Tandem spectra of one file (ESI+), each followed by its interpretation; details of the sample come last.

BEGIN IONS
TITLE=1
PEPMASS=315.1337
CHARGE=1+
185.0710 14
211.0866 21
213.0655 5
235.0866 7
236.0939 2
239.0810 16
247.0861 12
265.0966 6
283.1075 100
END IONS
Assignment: Fragment formulas: 283.1075 C16H15N2O3+, 239.0810 C14H11N2O2+, 211.0866 C13H11N2O+. Ion C17H19N2O4+, likely [M+H]+ of C17H18N2O4; structure open. Class: Harmala alkaloids. (p = 0.99). Retention 102 s.
Structure candidates for C17H18N2O4 [M+H]+, most likely first: 18% COC(CC(=O)c1nccc2c1[nH]c1ccccc12)C(O)CO (in silico) | 82% not listed

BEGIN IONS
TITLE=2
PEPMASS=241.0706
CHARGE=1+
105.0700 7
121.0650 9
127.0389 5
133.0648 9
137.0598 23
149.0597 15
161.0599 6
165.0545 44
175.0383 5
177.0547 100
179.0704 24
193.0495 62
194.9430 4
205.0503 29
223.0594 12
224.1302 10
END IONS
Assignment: Main product ions: 205.0503 C11H9O4+, 193.0495 C10H9O4+, 177.0547 C10H9O3+, 165.0545 C9H9O3+. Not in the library, but it fragments like Asperochrin F (CC1OC(=O)c2c(ccc(O)c2O)C1O) offset by +30.0106 = +CH2O. Likely C11H12O6, observed as [M+H]+. The formula is firmer than the structure. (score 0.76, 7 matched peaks). Retention 102 s.

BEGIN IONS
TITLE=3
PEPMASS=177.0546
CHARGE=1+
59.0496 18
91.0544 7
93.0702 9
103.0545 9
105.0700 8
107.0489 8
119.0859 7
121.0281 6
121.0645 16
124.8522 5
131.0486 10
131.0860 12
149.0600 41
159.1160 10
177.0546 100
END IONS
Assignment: Composition C10H9O3+; not identified further. (p = 1.00). Retention 102 s.

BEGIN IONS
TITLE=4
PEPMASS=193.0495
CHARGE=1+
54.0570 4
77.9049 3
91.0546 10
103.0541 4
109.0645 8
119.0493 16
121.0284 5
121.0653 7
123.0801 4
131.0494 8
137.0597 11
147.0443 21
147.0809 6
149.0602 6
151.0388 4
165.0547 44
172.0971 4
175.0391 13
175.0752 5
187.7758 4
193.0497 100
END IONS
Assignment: Fragments: 165.0547 C9H9O3+, 147.0443 C9H7O2+, 119.0493 C8H7O+. Composition C10H9O4+; not identified further. Class: Coumarins and derivatives. (p = 1.00). Retention 102 s.

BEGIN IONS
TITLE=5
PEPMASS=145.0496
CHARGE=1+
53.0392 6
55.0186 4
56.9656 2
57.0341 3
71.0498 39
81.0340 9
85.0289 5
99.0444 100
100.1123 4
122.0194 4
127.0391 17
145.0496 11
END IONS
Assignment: Composition C6H9O4+; not identified further. May be an in-source fragment. (p = 1.00). Retention 103 s.

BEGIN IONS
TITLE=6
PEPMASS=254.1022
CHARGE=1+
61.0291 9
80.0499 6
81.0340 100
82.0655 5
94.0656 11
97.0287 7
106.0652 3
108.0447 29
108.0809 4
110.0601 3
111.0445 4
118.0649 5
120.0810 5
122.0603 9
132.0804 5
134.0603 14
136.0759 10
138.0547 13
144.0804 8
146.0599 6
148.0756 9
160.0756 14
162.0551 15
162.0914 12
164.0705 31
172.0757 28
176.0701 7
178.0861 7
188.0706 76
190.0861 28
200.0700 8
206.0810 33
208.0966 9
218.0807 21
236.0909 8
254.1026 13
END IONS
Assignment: Assigned ions: 188.0706 C11H10NO2+, 81.0340 C5H5O+. Ion C12H16NO5+, likely [M+H]+ of C12H15NO5; structure open. (p = 0.71). Retention 103 s.
Structure candidates for C12H15NO5 [M+H]+, most likely first: 27% O=Cc1ccc2n1CC1(CC(O)C(CO)O1)OC2 | 15% O=Cc1ccc2n1CC1(CC(O)C(O)CO1)OC2 | 5% O=Cc1ccc2n1CC1(CC2)OC(O)C(CO)O1 | 53% not listed

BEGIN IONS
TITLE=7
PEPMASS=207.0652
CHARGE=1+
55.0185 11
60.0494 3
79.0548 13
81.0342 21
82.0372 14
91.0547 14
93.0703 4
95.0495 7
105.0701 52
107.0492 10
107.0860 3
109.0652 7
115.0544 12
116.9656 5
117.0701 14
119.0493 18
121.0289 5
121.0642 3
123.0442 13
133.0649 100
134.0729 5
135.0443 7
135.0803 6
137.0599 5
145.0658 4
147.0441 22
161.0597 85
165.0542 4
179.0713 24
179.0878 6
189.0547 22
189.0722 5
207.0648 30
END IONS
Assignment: Fragment formulas: 161.0597 C10H9O2+, 133.0649 C9H9O+, 105.0701 C8H9+. Composition C11H11O4+; not identified further. (p = 1.00). Retention 104 s.

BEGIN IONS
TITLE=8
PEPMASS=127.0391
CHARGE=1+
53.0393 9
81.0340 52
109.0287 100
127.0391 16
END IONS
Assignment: Fragments: 109.0287 C6H5O2+, 81.0340 C5H5O+, 53.0393 C4H5+. Composition C6H7O3+; not identified further. May be an in-source fragment. (p = 1.00). Retention 104 s.

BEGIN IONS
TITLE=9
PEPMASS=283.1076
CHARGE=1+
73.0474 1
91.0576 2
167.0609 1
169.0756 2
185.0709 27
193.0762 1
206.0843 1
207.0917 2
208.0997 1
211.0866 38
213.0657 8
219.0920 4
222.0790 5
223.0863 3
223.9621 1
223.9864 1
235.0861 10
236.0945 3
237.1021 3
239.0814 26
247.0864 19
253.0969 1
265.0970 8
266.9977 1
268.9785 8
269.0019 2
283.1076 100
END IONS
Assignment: Fragments: 247.0864 C16H11N2O+, 239.0814 C14H11N2O2+, 211.0866 C13H11N2O+, 185.0709 C11H9N2O+. Composition C16H15N2O3+; not identified further. (p = 1.00). Retention 105 s.

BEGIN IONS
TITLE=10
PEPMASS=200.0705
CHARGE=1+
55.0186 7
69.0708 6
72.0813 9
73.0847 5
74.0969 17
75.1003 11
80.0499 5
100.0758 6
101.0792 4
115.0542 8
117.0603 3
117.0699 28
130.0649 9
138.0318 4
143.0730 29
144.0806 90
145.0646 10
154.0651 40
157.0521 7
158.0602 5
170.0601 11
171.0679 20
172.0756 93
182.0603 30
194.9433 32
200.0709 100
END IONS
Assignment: Peaks explained: 182.0603 C12H8NO+, 172.0756 C11H10NO+, 154.0651 C11H8N+, 144.0806 C10H10N+. Composition C12H10NO2+; not identified further. (p = 1.00). Retention 105 s.

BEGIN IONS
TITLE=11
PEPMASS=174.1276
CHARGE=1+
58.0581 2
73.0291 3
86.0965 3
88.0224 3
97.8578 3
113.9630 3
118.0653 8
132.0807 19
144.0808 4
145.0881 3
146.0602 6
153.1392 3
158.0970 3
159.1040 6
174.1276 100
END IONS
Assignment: Peaks explained: 144.0808 C10H10N+, 132.0807 C9H10N+, 118.0653 C8H8N+. Ion C12H16N+, likely [M+H]+ of C12H15N; structure open. (p = 0.95). Retention 105 s.
Structure candidates for C12H15N [M+H]+, most likely first: 39% 2,2,4-Trimethyl-1,2-dihydroquinoline, CC1=CC(C)(C)Nc2ccccc21 | 4% 2,4,6-trimethyl-1,2-dihydroquinoline, CC1=CC(C)Nc2ccc(C)cc21 | 3% 7-methyl-1-prop-1-en-2-yl-2,3-dihydroindole, C=C(C)N1CCc2cccc(C)c21 | 54% not listed

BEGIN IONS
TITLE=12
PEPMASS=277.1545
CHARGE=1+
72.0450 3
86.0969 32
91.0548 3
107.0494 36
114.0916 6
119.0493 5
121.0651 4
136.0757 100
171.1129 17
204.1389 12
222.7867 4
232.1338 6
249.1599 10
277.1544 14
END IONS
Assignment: Characteristic ions: 136.0757 tyrosine immonium, 107.0494 hydroxybenzyl, 86.0969 leucine/isoleucine immonium. Putatively Cyclo(Tyr-Leu) (C15H20N2O3, [M+H]+): CC(C)CC1NC(=O)C(Cc2ccc(O)cc2)NC1=O A positional isomer or stereoisomer could give the same spectrum. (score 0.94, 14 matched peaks). Retention 106 s.

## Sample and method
The study covers: Botrytis cinerea, Bacillus subtilis
Mass spectrometer: Q Exactive HF
Preparation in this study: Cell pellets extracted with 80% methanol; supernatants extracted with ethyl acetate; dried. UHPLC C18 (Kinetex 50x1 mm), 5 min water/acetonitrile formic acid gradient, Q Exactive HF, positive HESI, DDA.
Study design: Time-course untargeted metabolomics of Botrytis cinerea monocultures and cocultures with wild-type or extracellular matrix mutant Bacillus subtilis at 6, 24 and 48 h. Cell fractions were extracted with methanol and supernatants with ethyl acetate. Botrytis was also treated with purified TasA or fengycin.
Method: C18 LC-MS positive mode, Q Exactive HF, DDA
Data set: Botrytis-Bacillus - Interaction
